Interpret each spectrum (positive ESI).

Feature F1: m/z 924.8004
269.220 (16), 315.266 (29, C22H35O+), 566.874 (15), 575.501 (44, C37H67O4+), 577.516 (18, C37H69O4+), 625.519 (19, C41H69O4+), 651.531 (29, C43H71O4+), 866.763 (17), 907.769 (29, C59H103O6+ loss of NH3), 924.798 (100, precursor)
What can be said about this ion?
triacylglycerol; TG 56:6; C59H102O6; [M+NH4]+.

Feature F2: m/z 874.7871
263.236 (8, C18H31O+), 575.502 (91, C37H67O4+), 576.507 (12), 577.519 (92, C37H69O4+), 578.521 (13), 601.519 (100, C39H69O4+), 602.521 (14), 603.533 (3), 857.756 (8, C55H101O6+ loss of NH3), 874.786 (73, precursor)
Identity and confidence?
[M+NH4]+ of TG 52:3, C55H100O6 (rule-based lipid annotation).

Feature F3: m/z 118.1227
44.050 (100, C2H6N+ loss of C4H10O), 45.034 (35, C2H5O+ loss of C4H11N), 46.066 (6, C2H8N+ loss of C4H8O), 58.066 (23, C3H8N+ loss of C3H8O), 59.073 (16), 70.064 (3, C4H8N+ loss of C2H8O), 72.081 (47, C4H10N+ loss of C2H6O), 74.096 (23, C4H12N+ loss of C2H4O), 100.112 (47, C6H14N+ loss of H2O), 118.123 (17, precursor)
Which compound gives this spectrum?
Neutral formula C6H15NO ([M+H]+); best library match N,N-Diethylethanolamine, SMILES CCN(CC)CCO. (Organonitrogen compounds). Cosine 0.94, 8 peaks.

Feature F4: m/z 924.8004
95.086 (30, C7H11+), 135.115 (19), 297.260 (20), 315.265 (50), 575.502 (29, C37H67O4+), 601.528 (18), 627.539 (42), 651.539 (40, C39H73NO6+•), 907.777 (51, C59H103O6+ loss of NH3), 924.799 (100, precursor)
Which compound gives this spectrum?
The ion is C59H106NO6+. Likely class: Glycerolipids.

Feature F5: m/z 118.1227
43.019 (3), 44.050 (100, C2H6N+ loss of C4H10O), 45.034 (31, C2H5O+ loss of C4H11N), 46.065 (9, C2H8N+ loss of C4H8O), 58.065 (23, C3H8N+ loss of C3H8O), 59.073 (12), 72.081 (62, C4H10N+ loss of C2H6O), 74.096 (16, C4H12N+ loss of C2H4O), 100.112 (58, C6H14N+ loss of H2O), 118.122 (19, precursor)
What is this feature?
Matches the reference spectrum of N,N-Diethylethanolamine. Formula C6H15NO, ion [M+H]+, structure CCN(CC)CCO. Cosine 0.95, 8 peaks.

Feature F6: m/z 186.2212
41.039 (10, C3H5+ loss of C9H23N), 44.050 (1), 57.070 (31, C4H9+ loss of C8H19N), 74.097 (12, C4H12N+ loss of C8H16), 87.042 (2), 100.112 (1), 128.145 (3), 130.136 (1), 130.159 (45, C8H20N+ loss of C4H8), 186.221 (100, precursor)
What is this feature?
The ion is C12H28N+. Likely class: Organonitrogen compounds.

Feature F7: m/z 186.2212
41.039 (19, C3H5+ loss of C9H23N), 57.070 (44, C4H9+ loss of C8H19N), 74.097 (40, C4H12N+ loss of C8H16), 80.958 (5), 108.044 (1), 128.142 (12), 130.159 (51, C8H20N+ loss of C4H8), 142.071 (5), 186.221 (100, precursor)
Identity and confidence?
The ion is C12H28N+. Likely class: Organonitrogen compounds.

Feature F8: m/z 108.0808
41.039 (18, C3H5+ loss of C4H5N), 65.038 (10, C5H5+ loss of C2H5N), 67.054 (20, C5H7+ loss of C2H3N), 68.038 (1), 80.050 (7, C5H6N+ loss of C2H4), 81.054 (2), 92.048 (13, C6H6N+ loss of CH4), 93.056 (6), 93.067 (4), 108.080 (100, precursor)
Annotation?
C7H9N, seen as [M+H]+. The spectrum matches 2,6-Dimethylpyridine, Cc1cccc(C)n1 (MSI level 2). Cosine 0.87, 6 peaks.

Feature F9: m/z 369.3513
81.070 (32, C6H9+), 83.086 (19, C6H11+), 95.086 (29, C7H11+), 109.101 (40, C8H13+), 135.116 (28, C10H15+), 147.116 (46, C11H15+), 149.132 (20, C11H17+), 161.132 (43, C12H17+), 175.148 (26, C13H19+ loss of C14H26), 369.350 (100, precursor)
What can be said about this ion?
The ion is C27H45+. Likely class: Steroids and steroid derivatives.

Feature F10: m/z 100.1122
43.018 (6), 43.055 (5, C3H7+ loss of C3H7N), 44.050 (100, C2H6N+ loss of C4H8), 55.054 (16, C4H7+ loss of C2H7N), 58.029 (37), 71.930 (12), 72.044 (6), 72.081 (53, C4H10N+ loss of C2H4), 72.936 (13), 100.111 (9, precursor)
Best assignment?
Likely formula C6H13N ([M+H]+, ion C6H14N+).
Candidates for C6H13N [M+H]+, with the chance of each: CC1CCCCN1, p=0.13; Cyclohexylamine, NC1CCCCC1, p=0.06; 2,5-dimethylpyrrolidine, CC1CCC(C)N1, p=0.03; something else, p=0.78

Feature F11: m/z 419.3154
43.054 (19, C3H7+), 57.070 (85, C4H9+), 71.085 (100, C5H11+), 85.101 (45, C6H13+), 127.147 (7, C9H19+), 149.022 (84, C8H5O3+), 163.192 (5), 300.914 (6), 327.822 (6), 354.816 (10)
Best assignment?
Level 2: Bis(3,5,5-trimethylhexyl) phthalate | C26H42O4 | [M+H]+ | c1ccc(C(=O)OCCC(C)CC(C)(C)C)c(C(=O)OCCC(C)CC(C)(C)C)c1 The isomer Diisononyl phthalate (CC(C)CCCCCCOC(=O)c1ccccc1C(=O)OCCCCCCC(C)C) fits about as well. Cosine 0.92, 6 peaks.

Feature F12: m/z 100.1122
41.039 (10, C3H5+ loss of C3H9N), 44.050 (100, C2H6N+ loss of C4H8), 55.054 (18, C4H7+ loss of C2H7N), 58.029 (28), 70.065 (36, C4H8N+ loss of C2H6), 71.930 (19), 72.080 (52, C4H10N+ loss of C2H4), 72.938 (14), 82.065 (15), 100.112 (26, precursor)
Best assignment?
Likely formula C6H13N ([M+H]+, ion C6H14N+).
Candidates for C6H13N [M+H]+, with the chance of each: CC1CCCCN1, p=0.13; Cyclohexylamine, NC1CCCCC1, p=0.06; 2,5-dimethylpyrrolidine, CC1CCC(C)N1, p=0.03; something else, p=0.78

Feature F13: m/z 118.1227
44.050 (100, C2H6N+ loss of C4H10O), 45.034 (41, C2H5O+ loss of C4H11N), 46.066 (13, C2H8N+ loss of C4H8O), 58.065 (30, C3H8N+ loss of C3H8O), 59.074 (29), 70.065 (5, C4H8N+ loss of C2H8O), 72.081 (89, C4H10N+ loss of C2H6O), 74.097 (29, C4H12N+ loss of C2H4O), 100.112 (41, C6H14N+ loss of H2O), 118.122 (40, precursor)
Annotation?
Neutral formula C6H15NO ([M+H]+); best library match N,N-Diethylethanolamine, SMILES CCN(CC)CCO. Compound class: Organonitrogen compounds. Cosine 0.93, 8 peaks.

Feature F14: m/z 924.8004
575.502 (27, C37H67O4+), 577.515 (19, C37H69O4+), 601.518 (29, C39H69O4+), 603.535 (18), 625.519 (71, C41H69O4+), 627.531 (16, C41H71O4+), 651.532 (24, C43H71O4+), 907.772 (32, C59H103O6+ loss of NH3), 908.780 (15, C59H104O6+•), 924.804 (100, precursor)
Annotation?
The ion is C59H106NO6+. Likely class: Glycerolipids.

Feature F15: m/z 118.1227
44.050 (100, C2H6N+ loss of C4H10O), 45.034 (38, C2H5O+ loss of C4H11N), 46.065 (6, C2H8N+ loss of C4H8O), 58.065 (19, C3H8N+ loss of C3H8O), 59.073 (13), 70.064 (9, C4H8N+ loss of C2H8O), 72.081 (90, C4H10N+ loss of C2H6O), 74.096 (31, C4H12N+ loss of C2H4O), 100.112 (47, C6H14N+ loss of H2O), 118.122 (20, precursor)
Annotation?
Neutral formula C6H15NO ([M+H]+); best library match N,N-Diethylethanolamine, SMILES CCN(CC)CCO. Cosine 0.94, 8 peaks.

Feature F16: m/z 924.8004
83.086 (9, C6H11+), 575.505 (16), 577.519 (10, C37H69O4+), 578.523 (9), 601.514 (10), 603.528 (16), 625.511 (17), 651.533 (19, C43H71O4+), 907.774 (17, C59H103O6+ loss of NH3), 924.800 (100, precursor)
What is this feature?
The ion is C59H106NO6+. Likely class: Glycerolipids.

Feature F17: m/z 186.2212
41.039 (17, C3H5+ loss of C9H23N), 57.070 (42, C4H9+ loss of C8H19N), 72.081 (3, C4H10N+ loss of C8H18), 74.096 (23, C4H12N+ loss of C8H16), 86.095 (7, C5H12N+ loss of C7H16), 128.143 (10, C8H18N+ loss of C4H10), 130.159 (56, C8H20N+ loss of C4H8), 131.162 (3), 155.860 (3), 186.221 (100, precursor)
Annotation?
The ion is C12H28N+.

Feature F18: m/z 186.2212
41.039 (25, C3H5+ loss of C9H23N), 57.070 (37, C4H9+ loss of C8H19N), 72.080 (4, C4H10N+ loss of C8H18), 74.097 (16, C4H12N+ loss of C8H16), 86.095 (4, C5H12N+ loss of C7H16), 93.058 (3), 128.142 (3, C8H18N+ loss of C4H10), 130.159 (46, C8H20N+ loss of C4H8), 158.094 (2), 186.221 (100, precursor)
Best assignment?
The ion is C12H28N+. Likely class: Organonitrogen compounds.

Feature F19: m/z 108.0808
41.039 (14, C3H5+ loss of C4H5N), 42.033 (3, C2H4N+ loss of C5H6), 65.039 (11, C5H5+ loss of C2H5N), 66.045 (2), 67.054 (25, C5H7+ loss of C2H3N), 80.051 (3), 81.057 (7), 92.050 (15, C6H6N+ loss of CH4), 93.058 (6, C6H7N+•), 108.080 (100, precursor)
Best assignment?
[M+H]+ of 2,6-Dimethylpyridine (C7H9N); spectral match. c1ccc(C)nc1C. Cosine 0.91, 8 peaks.

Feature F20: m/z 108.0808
41.038 (2, C3H5+ loss of C4H5N), 53.037 (1), 65.037 (7), 67.054 (15, C5H7+ loss of C2H3N), 80.049 (3, C5H6N+ loss of C2H4), 81.072 (2), 92.048 (15, C6H6N+ loss of CH4), 93.057 (9, C6H7N+•), 106.065 (2), 108.080 (100, precursor)
Best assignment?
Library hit: 2,6-Dimethylpyridine; C7H9N; [M+H]+; Cc1cccc(C)n1. Alternative with the same formula: 3,5-Dimethylpyridine (Cc1cncc(C)c1). (Organoheterocyclic compounds / Pyridines and derivatives). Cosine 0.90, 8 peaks.

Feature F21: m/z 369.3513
81.070 (25, C6H9+), 83.086 (27, C6H11+), 95.085 (28, C7H11+), 97.102 (22, C7H13+), 109.101 (43, C8H13+), 135.117 (34, C10H15+), 147.116 (60, C11H15+), 161.132 (69, C12H17+), 175.147 (25, C13H19+ loss of C14H26), 369.351 (100, precursor)
What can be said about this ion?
The ion is C27H45+.

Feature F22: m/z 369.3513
81.070 (38, C6H9+), 95.085 (44, C7H11+), 109.101 (54, C8H13+), 121.101 (30, C9H13+), 135.116 (30, C10H15+), 147.116 (46, C11H15+), 149.132 (28, C11H17+), 161.132 (56, C12H17+), 175.147 (39, C13H19+ loss of C14H26), 369.350 (100, precursor)
Best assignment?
The ion is C27H45+. Likely class: Steroids and steroid derivatives.

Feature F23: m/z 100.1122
44.050 (100, C2H6N+ loss of C4H8), 55.055 (66, C4H7+ loss of C2H7N), 56.049 (16, C3H6N+ loss of C3H8), 58.029 (46), 70.065 (13, C4H8N+ loss of C2H6), 71.930 (43), 72.081 (55, C4H10N+ loss of C2H4), 72.937 (19), 82.064 (15), 100.111 (28, precursor)
What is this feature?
Likely formula C6H13N ([M+H]+, ion C6H14N+).
Candidates for C6H13N [M+H]+, with the chance of each: CC1CCCCN1, p=0.13; Cyclohexylamine, NC1CCCCC1, p=0.06; 2,5-dimethylpyrrolidine, CC1CCC(C)N1, p=0.03; something else, p=0.78

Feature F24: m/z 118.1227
44.050 (100, C2H6N+ loss of C4H10O), 45.034 (36, C2H5O+ loss of C4H11N), 46.066 (11, C2H8N+ loss of C4H8O), 58.065 (17, C3H8N+ loss of C3H8O), 59.073 (7), 72.081 (68, C4H10N+ loss of C2H6O), 72.937 (6), 74.097 (23, C4H12N+ loss of C2H4O), 100.112 (52, C6H14N+ loss of H2O), 118.123 (39, precursor)
What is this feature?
Putatively N,N-Diethylethanolamine (C6H15NO, [M+H]+): CCN(CC)CCO. Class: Organic nitrogen compounds / Organonitrogen compounds. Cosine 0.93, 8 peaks.

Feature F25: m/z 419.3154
43.055 (19, C3H7+), 57.070 (67, C4H9+), 71.086 (83, C5H11+), 85.101 (41, C6H13+), 86.103 (4), 133.084 (3), 149.023 (100, C8H5O3+), 163.057 (4), 234.162 (3), 419.315 (3, precursor)
Best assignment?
[M+H]+, C26H42O4, C(C(C)CCOC(=O)c1ccccc1C(=O)OCCC(C)CC(C)(C)C)C(C)(C)C, Bis(3,5,5-trimethylhexyl) phthalate [level 2] Isomers are not excluded. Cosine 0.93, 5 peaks.

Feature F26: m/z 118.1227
44.050 (100, C2H6N+ loss of C4H10O), 45.034 (53, C2H5O+ loss of C4H11N), 46.065 (17, C2H8N+ loss of C4H8O), 58.065 (25, C3H8N+ loss of C3H8O), 59.073 (25), 67.936 (5), 72.081 (66, C4H10N+ loss of C2H6O), 74.097 (31, C4H12N+ loss of C2H4O), 100.112 (62, C6H14N+ loss of H2O), 118.123 (35, precursor)
Which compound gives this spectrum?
[M+H]+, C6H15NO, CCN(CC)CCO, N,N-Diethylethanolamine [level 2]. (Organic nitrogen compounds > Organonitrogen compounds). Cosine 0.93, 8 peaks.

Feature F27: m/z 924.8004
287.234 (15), 313.254 (10), 339.286 (11), 577.516 (24, C37H69O4+), 603.533 (50, C39H71O4+), 625.515 (37, C41H69O4+), 651.534 (21, C43H71O4+), 907.773 (27, C59H103O6+ loss of NH3), 908.781 (9, C59H104O6+•), 924.800 (100, precursor)
What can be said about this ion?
[M+NH4]+ of TG 56:6, C59H102O6 (rule-based lipid annotation).

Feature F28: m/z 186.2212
41.039 (8), 57.070 (28, C4H9+ from *CCCC), 74.096 (13, C4H12N+ loss of C8H16), 88.112 (1), 130.159 (56, C8H20N+ from *N(CCCC)CCCC), 140.143 (2), 186.221 (100, precursor)
What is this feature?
[M+H]+, C12H27N, CCCCN(CCCC)CCCC, Tributylamine [level 2]. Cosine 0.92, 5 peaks.

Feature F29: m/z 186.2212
41.039 (16, C3H5+ loss of C9H23N), 57.070 (33, C4H9+ loss of C8H19N), 72.044 (3), 72.939 (4), 74.096 (15, C4H12N+ loss of C8H16), 86.093 (4), 128.142 (1), 130.158 (38, C8H20N+ loss of C4H8), 144.170 (1), 186.221 (100, precursor)
Which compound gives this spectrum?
The ion is C12H28N+. Likely class: Organonitrogen compounds.

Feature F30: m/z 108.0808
41.039 (8, C3H5+ loss of C4H5N), 42.034 (4, C2H4N+ loss of C5H6), 46.036 (2), 65.039 (5, C5H5+ loss of C2H5N), 67.055 (22, C5H7+ loss of C2H3N), 79.053 (4, C6H7+ loss of CH3N), 80.048 (8), 92.050 (18, C6H6N+ loss of CH4), 93.057 (12, C6H7N+•), 108.080 (100, precursor)
Which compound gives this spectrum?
Neutral formula C7H9N ([M+H]+); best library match 2,6-Dimethylpyridine, SMILES Cc1cccc(C)n1. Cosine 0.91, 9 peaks.

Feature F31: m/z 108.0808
41.039 (5, C3H5+ loss of C4H5N), 42.034 (4, C2H4N+ loss of C5H6), 53.039 (4), 65.039 (20, C5H5+ loss of C2H5N), 66.048 (4), 67.054 (22, C5H7+ loss of C2H3N), 80.050 (8), 93.059 (4), 106.064 (4), 108.081 (100, precursor)
What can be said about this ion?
[M+H]+, C7H9N, Cc1cccc(C)n1, 2,6-Dimethylpyridine [level 2]. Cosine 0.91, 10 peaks.

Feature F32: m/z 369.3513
81.070 (28, C6H9+), 83.086 (41, C6H11+), 95.085 (46, C7H11+), 109.101 (35, C8H13+), 135.116 (38, C10H15+), 147.117 (65, C11H15+), 161.132 (85, C12H17+), 175.148 (29, C13H19+ loss of C14H26), 215.179 (27, C16H23+ loss of C11H22), 369.350 (100, precursor)
Which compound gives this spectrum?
The ion is C27H45+. Likely class: Steroids and steroid derivatives.

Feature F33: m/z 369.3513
81.070 (52, C6H9+), 83.085 (26, C6H11+), 95.086 (50, C7H11+), 109.101 (33, C8H13+), 123.117 (26, C9H15+), 135.117 (27, C10H15+), 147.116 (43, C11H15+), 161.132 (76, C12H17+), 175.148 (28, C13H19+ loss of C14H26), 369.351 (100, precursor)
What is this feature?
The ion is C27H45+. Likely class: Steroids and steroid derivatives.

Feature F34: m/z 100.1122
44.050 (100, C2H6N+ loss of C4H8), 55.054 (50, C4H7+ loss of C2H7N), 55.935 (20), 58.029 (51), 58.065 (16, C3H8N+ loss of C3H6), 69.033 (15), 71.929 (55), 72.080 (52, C4H10N+ loss of C2H4), 72.937 (17), 100.112 (42, precursor)
What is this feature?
Likely formula C6H13N ([M+H]+, ion C6H14N+).
Candidates for C6H13N [M+H]+, with the chance of each: CC1CCCCN1, p=0.13; Cyclohexylamine, NC1CCCCC1, p=0.06; 2,5-dimethylpyrrolidine, CC1CCC(C)N1, p=0.03; something else, p=0.78

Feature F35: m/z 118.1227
44.050 (100, C2H6N+ loss of C4H10O), 45.034 (34, C2H5O+ loss of C4H11N), 46.065 (12, C2H8N+ loss of C4H8O), 58.065 (26, C3H8N+ loss of C3H8O), 59.073 (17), 72.081 (84, C4H10N+ loss of C2H6O), 72.936 (11), 74.097 (16, C4H12N+ loss of C2H4O), 100.111 (44, C6H14N+ loss of H2O), 118.123 (27, precursor)
What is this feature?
N,N-Diethylethanolamine, C6H15NO, [M+H]+, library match (level 2). SMILES CCN(CC)CCO. Belongs to Organonitrogen compounds. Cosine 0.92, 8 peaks.

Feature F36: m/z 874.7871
263.237 (9, C18H31O+), 575.501 (99, C37H67O4+), 576.509 (14, C37H68O4+•), 577.517 (97, C37H69O4+), 578.516 (14), 601.518 (100, C39H69O4+), 602.521 (16), 603.532 (17, C39H71O4+), 857.766 (11), 874.786 (96, precursor)
Identity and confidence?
[M+NH4]+ of TG 52:3, C55H100O6 (rule-based lipid annotation).

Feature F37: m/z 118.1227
44.050 (100, C2H6N+ loss of C4H10O), 45.034 (69, C2H5O+ loss of C4H11N), 46.066 (12, C2H8N+ loss of C4H8O), 58.066 (40, C3H8N+ loss of C3H8O), 59.073 (14), 71.930 (4), 72.081 (86, C4H10N+ loss of C2H6O), 74.096 (38, C4H12N+ loss of C2H4O), 100.112 (41, C6H14N+ loss of H2O), 118.121 (19, precursor)
What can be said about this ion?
N,N-Diethylethanolamine, C6H15NO, [M+H]+, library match (level 2). SMILES CCN(CC)CCO. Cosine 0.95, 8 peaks.

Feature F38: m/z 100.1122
41.039 (33, C3H5+ loss of C3H9N), 44.050 (91, C2H6N+ loss of C4H8), 55.054 (92, C4H7+ loss of C2H7N), 58.028 (85), 69.033 (46), 72.081 (100, C4H10N+ loss of C2H4), 72.937 (52), 82.065 (18), 83.086 (25, C6H11+ loss of NH3), 100.111 (62, precursor)
What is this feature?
Likely formula C6H13N ([M+H]+, ion C6H14N+).
Candidates for C6H13N [M+H]+, with the chance of each: CC1CCCCN1, p=0.13; Cyclohexylamine, NC1CCCCC1, p=0.06; 2,5-dimethylpyrrolidine, CC1CCC(C)N1, p=0.03; something else, p=0.78

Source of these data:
Sample origin: Homo sapiens
Mass spectrometer: 6545 Q-TOF LC/MS
Data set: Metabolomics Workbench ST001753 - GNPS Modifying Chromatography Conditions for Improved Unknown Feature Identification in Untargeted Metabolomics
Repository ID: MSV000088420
